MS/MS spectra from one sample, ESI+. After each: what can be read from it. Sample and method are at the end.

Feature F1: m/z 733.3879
Small: 92.1127 / 231.1339
Medium: 70.0660 [C4H8N+] / 112.0873 [C5H10N3+] / 115.0871 [C5H11N2O+] / 184.1532 / 211.1441 [C11H19N2O2+] / 212.1479 / 251.1016 [C8H11N8O2+] / 252.1062 / 295.1313 / 441.2717 / 442.2744 / 598.3756 [C31H48N7O5+] / 635.3229 [C33H43N6O7+ (CH10N2O3 lost)]
Large: 183.1494 [C10H19N2O+] / 293.1248 / 294.1278 [C22H16N+]
Interpretation: C34H53N8O10+; most likely C34H52N8O10 as [M+H]+. No structure assigned. tR 648 s.

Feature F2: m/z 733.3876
Small: 184.1526 / 231.1345 [C10H19N2O4+] / 344.2194 / 373.1505 / 598.3759 / 635.3240 [C33H43N6O7+ (CH10N2O3 lost)]
Medium: 70.0659 [C4H8N+] / 112.0876 [C5H10N3+] / 183.1495 [C10H19N2O+] / 211.1445 [C11H19N2O2+] / 251.1030 [C12H15N2O4+] / 294.1282 / 441.2721 / 442.2763 / 597.3743 / 634.3190
Large: 293.1247 / 733.3887 [precursor]
Interpretation: C34H53N8O10+; most likely C34H52N8O10 as [M+H]+. No structure assigned. tR 653 s.

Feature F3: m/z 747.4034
Small: 112.0872 [C5H10N3+] / 245.1499 [C11H21N2O4+] / 283.0454 [C12H11O8+] / 310.8900 / 399.9644 / 456.2876
Medium: 70.0659 [C4H8N+] / 92.1122 / 211.1445 [C11H19N2O2+] / 251.1026 / 294.1277 / 455.2867 / 634.3154 [C33H42N6O7+•] / 716.3513 / 717.3561
Large: 183.1499 [C10H19N2O+] / 293.1240 [C12H21O8+] / 747.4047 [precursor]
Interpretation: C35H55N8O10+; most likely C35H54N8O10 as [M+H]+. No structure assigned. Likely class: Carboxylic acids and derivatives. tR 670 s.

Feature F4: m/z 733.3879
Small: 112.0872 [C5H10N3+] / 118.8587 / 125.0875 / 155.0511 / 231.1336 / 635.3215 / 687.9977
Medium: 70.0660 [C4H8N+] / 92.1122 / 183.1489 / 211.1450 [C11H19N2O2+] / 251.1030 [C12H15N2O4+] / 294.1271 / 441.2680 [C16H37N6O8+] / 597.3735 [C27H49N8O7+] / 634.3210 [C29H44N7O9+ (C5H9NO lost)]
Large: 293.1246 / 733.3875 [precursor]
Interpretation: C34H53N8O10+; most likely C34H52N8O10 as [M+H]+. No structure assigned. tR 661 s.

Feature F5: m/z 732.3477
Small: 70.0660 [C4H8N+] / 120.0811 [C8H10N+] / 168.0972 / 195.0770 [C9H11N2O3+] / 292.1327 / 348.1550 / 639.2776 [C40H36FN4O3+ (C2H8FN3 lost)] / 714.3362 [C42H42F2N7O2+ (H2O lost)] / 715.3400
Medium: 264.1453 [C15H18F2N2+•] / 360.1784
Large: 167.0929 [C7H11N4O+]
Interpretation: C42H44F2N7O3+ fits the precursor and fragments; [M+H]+ of C42H43F2N7O3. Structure not assigned. tR 529 s.

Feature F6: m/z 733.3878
Small: 184.1524 / 212.1470 / 442.2747 / 635.3195
Medium: 70.0660 [C4H8N+] / 112.0874 [C5H10N3+] / 183.1496 [C10H19N2O+] / 211.1443 [C11H19N2O2+] / 251.1030 [C12H15N2O4+] / 294.1281 / 441.2703 / 597.3754 / 634.3177 / 719.3731 [C33H51N8O10+ (CH2 lost)]
Large: 293.1245 / 733.3872 [precursor]
Interpretation: C34H53N8O10+; most likely C34H52N8O10 as [M+H]+. No structure assigned. tR 630 s.

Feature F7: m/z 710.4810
Small: 311.2082 / 452.2890 [C22H38N5O5+]
Medium: 92.1127 / 156.1021 [C8H14NO2+] / 197.1650 [C11H21N2O+] / 241.1919 [C13H25N2O2+] / 313.2286 [C20H29N2O+] / 413.2763 / 414.2780 / 424.2927 / 551.3908 / 553.4067 / 554.4116 / 579.3862 [C29H51N6O6+] / 597.3965
Large: 84.0815 [C5H10N+] / 100.1127 [C6H14N+] / 312.2295 [C16H30N3O3+]
Interpretation: C35H64N7O8+; most likely C35H63N7O8 as [M+H]+. No structure assigned. Likely class: Carboxylic acids and derivatives. tR 841 s.

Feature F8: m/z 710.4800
Small: 92.1135 / 197.1651 [C11H21N2O+] / 452.2891 [C22H38N5O5+] / 466.3068 / 498.3648 / 683.4825
Medium: 156.1019 [C8H14NO2+] / 313.2274 / 413.2746 / 551.3903 / 554.4127 / 579.3857
Large: 84.0815 [C5H10N+] / 100.1127 [C6H14N+] / 241.1908 / 312.2278 [C14H28N6O2+•] / 553.4089 [C28H53N6O5+] / 597.3970 [C29H53N6O7+]
Interpretation: C35H64N7O8+; most likely C35H63N7O8 as [M+H]+. No structure assigned. Likely class: Carboxylic acids and derivatives. tR 826 s.

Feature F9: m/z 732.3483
Small: 168.0966 / 405.1787 / 421.2028 / 499.2212 / 539.2123 [C31H28FN4O4+] / 714.3364
Medium: 264.1459 [C12H18N5O2+] / 348.1559 / 420.2006 / 556.2384 [C31H31FN5O4+] / 639.2756
Large: 167.0930 [C7H11N4O+]
Interpretation: Ion C39H45F3N7O4+; neutral C39H44F3N7O4, RDBE 20; structure open. tR 519 s.

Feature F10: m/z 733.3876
Small: 112.0875 [C5H10N3+] / 115.0872 [C5H11N2O+] / 265.1308 [C12H17N4O3+] / 276.0985 [C13H14N3O4+] / 344.2174 / 373.1502 [C17H25O9+] / 442.2746 / 635.3196
Medium: 70.0660 [C4H8N+] / 183.1493 [C10H19N2O+] / 211.1445 [C11H19N2O2+] / 251.1028 [C12H15N2O4+] / 294.1289 / 441.2713 / 597.3733 [C27H49N8O7+] / 634.3188
Large: 293.1247 / 733.3888 [precursor]
Interpretation: C34H53N8O10+; most likely C34H52N8O10 as [M+H]+. No structure assigned. tR 651 s.

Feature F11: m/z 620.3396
Medium: 70.0660 [C4H8N+] / 183.1496 [C10H19N2O+] / 211.1440 [C11H19N2O2+] / 251.1032 [C12H15N2O4+] / 294.1282 / 328.2239 [C16H30N3O4+] / 484.3243 [C22H42N7O5+] / 521.2720 [C24H37N6O7+ (C5H9NO lost)]
Large: 293.1245 / 620.3415 [precursor]
Interpretation: C29H46N7O8+; most likely C29H45N7O8 as [M+H]+. No structure assigned. Likely class: Carboxylic acids and derivatives. tR 612 s.

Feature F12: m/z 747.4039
Small: 112.0874 [C5H10N3+] / 265.1299 / 276.0980 [C13H14N3O4+] / 456.2909 / 553.0502 / 634.3189 / 729.3930 [C35H53N8O9+ (H2O lost)]
Medium: 70.0660 [C4H8N+] / 183.1496 [C10H19N2O+] / 211.1441 [C11H19N2O2+] / 251.1032 [C12H15N2O4+] / 294.1276 / 455.2875 / 611.3909 / 717.3542
Large: 293.1246 / 716.3531 / 747.4051 [precursor]
Interpretation: C35H55N8O10+; most likely C35H54N8O10 as [M+H]+. No structure assigned. Likely class: Carboxylic acids and derivatives. tR 675 s.

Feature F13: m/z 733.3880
Small: 112.0875 [C5H10N3+] / 115.0872 [C5H11N2O+] / 184.1529 / 276.0977 / 344.2170 / 442.2754 / 598.3748
Medium: 70.0661 [C4H8N+] / 183.1496 [C10H19N2O+] / 211.1447 [C11H19N2O2+] / 251.1028 [C12H15N2O4+] / 294.1271 / 441.2722 / 597.3719 / 634.3199 [C29H44N7O9+ (C5H9NO lost)] / 635.3189
Large: 293.1246 / 733.3893 [precursor]
Interpretation: C34H53N8O10+; most likely C34H52N8O10 as [M+H]+. No structure assigned. tR 642 s.

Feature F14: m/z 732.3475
Small: 70.0660 [C4H8N+] / 168.0966 / 360.1770
Medium: 264.1466 / 420.1996 / 714.3332
Large: 167.0930 [C7H11N4O+]
Interpretation: Formula C39H44F3N7O4 ([M+H]+), rings plus double bonds: 20. No structure assigned. tR 545 s.

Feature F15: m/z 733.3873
Small: 112.0873 [C5H10N3+] / 233.0933 [C12H13N2O3+] / 252.1067 / 265.1305 [C12H17N4O3+] / 276.0987 [C13H14N3O4+] / 442.2759 / 598.3781 / 635.3232
Medium: 70.0659 [C4H8N+] / 183.1496 [C10H19N2O+] / 211.1444 [C11H19N2O2+] / 251.1028 [C12H15N2O4+] / 294.1270 / 441.2714 / 597.3730 [C27H49N8O7+] / 634.3190
Large: 293.1247 / 733.3884 [precursor]
Interpretation: C34H53N8O10+; most likely C34H52N8O10 as [M+H]+. No structure assigned. tR 638 s.

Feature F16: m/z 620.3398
Small: 112.0877 [C5H10N3+] / 192.8583 / 234.8280 / 251.1016 / 305.0857 [C8H13N6O7+] / 326.1736 / 484.3239 / 521.2698
Medium: 70.0659 [C4H8N+] / 183.1495 [C10H19N2O+] / 211.1447 [C11H19N2O2+] / 328.2231
Large: 293.1244 / 620.3412 [precursor]
Interpretation: C29H46N7O8+; most likely C29H45N7O8 as [M+H]+. No structure assigned. Likely class: Carboxylic acids and derivatives. tR 623 s.

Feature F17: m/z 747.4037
Small: 112.0880 [C5H10N3+] / 358.2317 [C12H32N5O7+] / 373.1509 / 519.0529 / 611.3867
Medium: 70.0660 [C4H8N+] / 92.1056 / 211.1441 [C11H19N2O2+] / 251.1033 [C12H15N2O4+] / 294.1284 / 455.2857 / 456.2914 / 634.3170 / 717.3576
Large: 183.1494 [C10H19N2O+] / 293.1243 / 716.3517 / 747.4053 [precursor]
Interpretation: C35H55N8O10+; most likely C35H54N8O10 as [M+H]+. No structure assigned. Likely class: Carboxylic acids and derivatives. tR 671 s.

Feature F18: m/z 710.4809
Medium: 156.1020 [C8H14NO2+] / 197.1651 [C11H21N2O+] / 313.2284 [C20H29N2O+] / 357.2143 [C16H29N4O5+] / 380.2906 / 413.2763 / 424.2914 / 426.3058 [C16H40N7O6+] / 452.2875 [C22H38N5O5+] / 466.3036 [C23H40N5O5+] / 551.3930 [C28H51N6O5+] / 579.3877 [C29H51N6O6+]
Large: 84.0815 [C5H10N+] / 100.1127 [C6H14N+] / 241.1913 [C13H25N2O2+] / 312.2285 [C16H30N3O3+] / 553.4069 / 597.3971 [C29H53N6O7+]
Interpretation: C35H64N7O8+; most likely C35H63N7O8 as [M+H]+. No structure assigned. Likely class: Carboxylic acids and derivatives. tR 838 s.

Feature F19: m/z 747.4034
Small: 105.0340 [C7H5O+] / 112.0873 [C5H10N3+] / 358.2357 / 456.2875 / 648.3340 / 717.3577
Medium: 70.0659 [C4H8N+] / 183.1496 [C10H19N2O+] / 211.1446 [C11H19N2O2+] / 251.1033 [C12H15N2O4+] / 294.1284 / 455.2867 / 611.3889 [C28H51N8O7+] / 634.3204 [C29H44N7O9+] / 716.3537
Large: 293.1244 / 747.4039 [precursor]
Interpretation: C35H55N8O10+; most likely C35H54N8O10 as [M+H]+. No structure assigned. Likely class: Carboxylic acids and derivatives. tR 671 s.

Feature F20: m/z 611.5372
Small: 352.2865 [C21H38NO3+] / 365.3140 / 449.2395 / 542.1091
Medium: 70.0659 [C4H8N+] / 351.2995 / 369.3110 [C21H41N2O3+]
Large: 115.0870 [C5H11N2O+]
Interpretation: C36H71N2O5+; most likely C36H70N2O5 as [M+H]+. No structure assigned. Likely class: Carboxylic acids and derivatives. tR 947 s.
Candidates for C36H70N2O5 [M+H]+, with the chance of each: CCCCCCCCCCCCCC(CC(=O)NC(CCCN)C(=O)O)OC(=O)CCCCCCCCCCCC(C)C (in silico), p=0.08 | CC(C)CCCCCCCCCCCC(=O)OC(CCCCCCCCCCC(C)C)CC(=O)NC(CCCN)C(=O)O (in silico), p=0.03 | something else, p=0.89

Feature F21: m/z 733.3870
Small: 112.0874 [C5H10N3+] / 184.1525 / 231.1338 / 276.0994 / 344.2187 [C16H30N3O5+] / 442.2738 / 598.3770 / 635.3249
Medium: 70.0659 [C4H8N+] / 183.1493 [C10H19N2O+] / 211.1444 [C11H19N2O2+] / 251.1028 [C12H15N2O4+] / 294.1283 / 441.2715 / 597.3724 [C27H49N8O7+] / 634.3197 [C29H44N7O9+ (C5H9NO lost)]
Large: 293.1246 / 733.3887 [precursor]
Interpretation: C34H53N8O10+; most likely C34H52N8O10 as [M+H]+. No structure assigned. tR 640 s.

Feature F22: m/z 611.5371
Small: 92.1039 / 97.0660 [C6H9O+] / 116.0906 / 174.1018 / 178.9707 / 222.0726 / 307.9474 / 352.2864 [C21H38NO3+] / 523.1280
Medium: 70.0660 [C4H8N+] / 351.3010 [C21H39N2O2+] / 369.3113 [C21H41N2O3+]
Large: 115.0871 [C5H11N2O+]
Interpretation: C36H71N2O5+; most likely C36H70N2O5 as [M+H]+. No structure assigned. Likely class: Carboxylic acids and derivatives. tR 958 s.
Candidates for C36H70N2O5 [M+H]+, with the chance of each: CCCCCCCCCCCCCC(CC(=O)NC(CCCN)C(=O)O)OC(=O)CCCCCCCCCCCC(C)C (in silico), p=0.08 | CC(C)CCCCCCCCCCCC(=O)OC(CCCCCCCCCCC(C)C)CC(=O)NC(CCCN)C(=O)O (in silico), p=0.03 | something else, p=0.89

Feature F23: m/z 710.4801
Medium: 156.1021 [C8H14NO2+] / 197.1648 [C11H21N2O+] / 311.2072 [C14H31O7+] / 313.2271 / 380.2927 [C21H38N3O3+] / 413.2766 [C20H37N4O5+] / 424.2915 [C20H42NO8+] / 452.2847 [C17H38N7O7+] / 551.3921 [C28H51N6O5+] / 554.4091 / 579.3841 / 597.3971 [C29H53N6O7+] / 598.3995 [C33H52N5O5+]
Large: 84.0815 [C5H10N+] / 100.1126 [C6H14N+] / 241.1912 [C13H25N2O2+] / 312.2286 [C16H30N3O3+] / 553.4077 [C28H53N6O5+]
Interpretation: C35H64N7O8+; most likely C35H63N7O8 as [M+H]+. No structure assigned. Likely class: Carboxylic acids and derivatives. tR 828 s.

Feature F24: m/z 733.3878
Small: 92.1127 / 112.0874 [C5H10N3+] / 344.2196 / 442.2739 / 635.3185
Medium: 70.0659 [C4H8N+] / 167.0930 / 183.1496 [C10H19N2O+] / 211.1444 [C11H19N2O2+] / 251.1024 [C10H13N5O3+•] / 294.1276 / 441.2718 / 597.3720 / 634.3200 [C29H44N7O9+ (C5H9NO lost)]
Large: 293.1246 / 733.3884 [precursor]
Interpretation: C34H53N8O10+; most likely C34H52N8O10 as [M+H]+. No structure assigned. tR 629 s.

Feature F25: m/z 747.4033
Small: 112.0874 [C5H10N3+] / 115.0869 [C5H11N2O+] / 456.2907 / 612.3920 / 635.3197
Medium: 70.0660 [C4H8N+] / 183.1496 [C10H19N2O+] / 211.1444 [C11H19N2O2+] / 251.1032 [C12H15N2O4+] / 294.1269 / 455.2859 / 611.3887 [C28H51N8O7+] / 634.3195 [C29H44N7O9+]
Large: 293.1244 / 747.4042 [precursor]
Interpretation: C35H55N8O10+; most likely C35H54N8O10 as [M+H]+. No structure assigned. Likely class: Carboxylic acids and derivatives. tR 663 s.

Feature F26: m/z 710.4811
Medium: 156.1020 [C8H14NO2+] / 197.1652 [C11H21N2O+] / 313.2280 [C20H29N2O+] / 339.2051 / 413.2763 / 424.2910 / 452.2870 [C22H38N5O5+] / 466.3004 [C18H40N7O7+] / 551.3925 [C28H51N6O5+] / 553.4070 / 554.4093 / 579.3862 [C29H51N6O6+] / 597.3994 [C29H53N6O7+] / 598.3995 [C33H52N5O5+]
Large: 84.0815 [C5H10N+] / 100.1127 [C6H14N+] / 241.1909 / 312.2288 [C16H30N3O3+]
Interpretation: C35H64N7O8+; most likely C35H63N7O8 as [M+H]+. No structure assigned. Likely class: Carboxylic acids and derivatives. tR 840 s.

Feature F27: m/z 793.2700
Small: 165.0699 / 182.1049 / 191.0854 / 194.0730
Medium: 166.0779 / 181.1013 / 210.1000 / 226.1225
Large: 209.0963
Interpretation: Unknown. tR 694 s.

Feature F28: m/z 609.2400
Small: 97.0654 [C6H9O+] / 174.0551 [C10H8NO2+] / 210.1490 [C12H20NO2+] / 309.1291 / 385.1866 / 421.2104 / 576.2661
Medium: 115.0869 [C5H11N2O+] / 173.0714 [C10H9N2O+] / 270.1243 / 281.1339 / 403.1967 / 575.2625 / 603.2559
Large: 86.0971 [C5H12N+] / 182.1543 [C11H20NO+] / 280.1310 [C15H20O5+•] / 308.1259 [C20H16F2N+]
Interpretation: Ion C33H35F2N2O7+; neutral C33H34F2N2O7, RDBE 17; structure open. tR 914 s.

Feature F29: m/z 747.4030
Small: 115.0860 / 137.0229 / 184.1529 / 456.2906 / 604.8351 / 634.3226 [C29H44N7O9+]
Medium: 70.0660 [C4H8N+] / 183.1497 [C10H19N2O+] / 211.1444 [C11H19N2O2+] / 251.1027 [C12H15N2O4+] / 294.1277 / 455.2870 / 611.3879
Large: 293.1248 / 747.4042 [precursor]
Interpretation: C35H55N8O10+; most likely C35H54N8O10 as [M+H]+. No structure assigned. Likely class: Carboxylic acids and derivatives. tR 652 s.

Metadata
Species: Theonella swinhoei
Mass spectrometer: Q Exactive
Preparation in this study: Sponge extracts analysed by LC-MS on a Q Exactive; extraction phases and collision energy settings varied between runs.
Project: Theonella swinhoei (white chemotype)
